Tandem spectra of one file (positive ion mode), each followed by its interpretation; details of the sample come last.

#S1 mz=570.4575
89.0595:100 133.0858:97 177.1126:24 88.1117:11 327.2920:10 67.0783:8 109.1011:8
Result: Ion C29H64NO9+, likely [M+NH4]+ of C29H60O9; structure open. Likely class: Organooxygen compounds. Estimated probability 0.93. Elutes at 3.7 min. CE 30.
Annotated peaks: 89.0595 = C4H9O2+ | 109.1011 = C8H13+ | 133.0858 = C6H13O3+ | 177.1126 = C8H17O4+
Structure candidates for C29H60O9 [M+NH4]+, most likely first: CCCCCCCCCCCC(C)OCCOCCOCCOCCOCCOCCOCCOCCO (0.26) | CCCCCCCCCCCCCOCCOCCOCCOCCOCCOCCOCCOCCO (0.14) | CCCCCCCCCCC(CC)OCCOCCOCCOCCOCCOCCOCCOCCO (in silico) (0.04) | CCCCCCC(CCCCCC)OCCOCCOCCOCCOCCOCCOCCOCCO (in silico) (0.03) | not listed (0.53)

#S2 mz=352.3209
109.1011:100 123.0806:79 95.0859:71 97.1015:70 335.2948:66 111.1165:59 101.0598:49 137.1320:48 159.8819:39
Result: Composition C22H42NO2+; not identified further. Estimated probability 0.97. Elutes at 3.7 min. CE 30.
Annotated peaks: 95.0859 = C7H11+ | 97.1015 = C7H13+ | 101.0598 = C5H9O2+ | 109.1011 = C8H13+ | 111.1165 = C8H15+ | 123.0806 = C8H11O+ | 137.1320 = C10H17+ | 335.2948 = C22H39O2+ (NH3 lost)

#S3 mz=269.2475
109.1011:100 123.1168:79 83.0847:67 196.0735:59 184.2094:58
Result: Composition C17H33O2+; not identified further. Estimated probability 0.98. Elutes at 3.7 min. CE 30.
Annotated peaks: 83.0847 = C6H11+ | 109.1011 = C8H13+ | 123.1168 = C9H15+
Structure candidates for C17H32O2 [M+H]+, most likely first: 10Z-Pentadecenyl acetate, CCCCC=CCCCCCCCCCOC(C)=O (0.09) | CC1CC(CC2CC(C)C(O)C(C)C2)CC(C)C1O (0.03) | not listed (0.88)

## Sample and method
Species: Caenorhabditis elegans
Acquired on: Thermo Orbitrap ID-X Tribrid
Time: day 1 adult
Material: whole worms (day 1 adults)
Method: positive mode lipidomics, C18
Medium: NGM plates with OP50, 51 mM NaCl
Genotype: osm-8(dr170) mutant
Sample metadata: sample source: C.Elegans tissue
Data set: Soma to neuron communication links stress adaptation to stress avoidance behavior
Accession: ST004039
